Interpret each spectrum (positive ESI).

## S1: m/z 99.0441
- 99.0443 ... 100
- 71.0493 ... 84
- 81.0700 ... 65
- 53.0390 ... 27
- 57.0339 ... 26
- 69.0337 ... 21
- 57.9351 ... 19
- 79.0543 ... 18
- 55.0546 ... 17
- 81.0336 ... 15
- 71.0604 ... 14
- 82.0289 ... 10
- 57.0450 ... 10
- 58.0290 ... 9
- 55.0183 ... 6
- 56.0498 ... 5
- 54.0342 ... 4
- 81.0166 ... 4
The ion is C5H7O2+. Possibly formed in the source. tR 0.1 min.
Peak assignments: 99.0443 C5H7O2+ precursor; 81.0336 C5H5O+ (loss of H2O); 71.0493 C4H7O+ (loss of CO); 69.0337 C4H5O+ (loss of CH2O); 57.0339 C3H5O+ (loss of C2H2O); 55.0546 C4H7+ (loss of CO2); 55.0183 C3H3O+ (loss of C2H4O); 53.0390 C4H5+ (loss of CH2O2)

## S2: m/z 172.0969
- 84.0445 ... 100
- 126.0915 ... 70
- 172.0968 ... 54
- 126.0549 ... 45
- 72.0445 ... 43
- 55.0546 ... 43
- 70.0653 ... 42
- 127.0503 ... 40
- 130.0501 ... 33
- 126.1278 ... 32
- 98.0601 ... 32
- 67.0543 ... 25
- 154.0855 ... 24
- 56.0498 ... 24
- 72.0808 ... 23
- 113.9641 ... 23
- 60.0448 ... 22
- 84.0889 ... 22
Likely formula C8H13NO3 ([M+H]+, ion C8H14NO3+). tR 0.2 min.
Peak assignments: 172.0968 C8H14NO3+ precursor; 154.0855 C8H12NO2+ (loss of H2O); 130.0501 C5H8NO3+ (loss of C3H6); 126.0915 C7H12NO+ (loss of CH2O2); 126.0549 C6H8NO2+ (loss of C2H6O); 98.0601 C5H8NO+ (loss of C3H6O2); 84.0445 C4H6NO+ (loss of C4H8O2); 72.0808 C4H10N+; 72.0445 C3H6NO+; 70.0653 C4H8N+; 67.0543 C5H7+; 60.0448 C2H6NO+; 56.0498 C3H6N+; 55.0546 C4H7+

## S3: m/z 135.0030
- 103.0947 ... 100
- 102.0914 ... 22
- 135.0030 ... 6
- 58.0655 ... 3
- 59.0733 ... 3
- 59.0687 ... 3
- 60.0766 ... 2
No confident match or formula. tR 0.3 min.

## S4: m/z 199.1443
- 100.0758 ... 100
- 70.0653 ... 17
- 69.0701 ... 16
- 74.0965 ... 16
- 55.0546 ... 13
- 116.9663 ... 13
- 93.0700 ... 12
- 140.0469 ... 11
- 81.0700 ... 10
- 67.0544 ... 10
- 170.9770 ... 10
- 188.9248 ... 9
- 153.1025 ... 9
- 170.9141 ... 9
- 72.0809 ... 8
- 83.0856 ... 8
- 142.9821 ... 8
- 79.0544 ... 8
The ion is C10H19N2O2+. tR 0.8 min.
Peak assignments: 153.1025 C8H13N2O+ (loss of C2H6O); 100.0758 C5H10NO+ (loss of C5H9NO); 93.0700 C7H9+; 83.0856 C6H11+; 81.0700 C6H9+; 79.0544 C6H7+; 74.0965 C4H12N+; 72.0809 C4H10N+; 70.0653 C4H8N+; 69.0701 C5H9+; 67.0544 C5H7+; 55.0546 C4H7+

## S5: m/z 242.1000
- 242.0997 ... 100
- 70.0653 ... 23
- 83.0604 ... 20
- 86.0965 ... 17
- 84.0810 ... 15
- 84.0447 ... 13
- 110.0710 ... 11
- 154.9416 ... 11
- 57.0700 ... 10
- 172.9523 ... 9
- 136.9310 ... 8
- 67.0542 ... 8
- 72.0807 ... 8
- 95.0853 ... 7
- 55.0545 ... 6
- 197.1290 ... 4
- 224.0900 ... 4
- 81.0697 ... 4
Likely formula C9H17NO5 ([M+Na]+, ion C9H17NNaO5+). tR 0.8 min.
Candidates for C9H17NO5 [M+Na]+, with the chance of each: 18% pantothenic acid, CC(C)(CO)C(O)C(=O)NCCC(=O)O; 3% 3-[(2,4-dihydroxy-4-methylpentanoyl)amino]propanoic acid, CC(C)(O)CC(O)C(=O)NCCC(=O)O; 79% not listed
Peak assignments: 242.0997 C9H17NNaO5+ precursor; 224.0900 C9H15NNaO4+ (loss of H2O); 95.0853 C7H11+; 86.0965 C5H12N+; 84.0810 C5H10N+; 84.0447 C4H6NO+; 81.0697 C6H9+; 72.0807 C4H10N+; 70.0653 C4H8N+; 67.0542 C5H7+; 57.0700 C4H9+; 55.0545 C4H7+

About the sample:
Source: Mus musculus
Acquired on: Q Exactive
Setting: 5 cm from anus
Method: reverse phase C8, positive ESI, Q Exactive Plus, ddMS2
Material: large intestine tissue
Time: 12 days post infection
Health: Chagas disease
Treatment: Trypanosoma cruzi infection
Project: Mice GIMap Large-Intestine Positive
Repository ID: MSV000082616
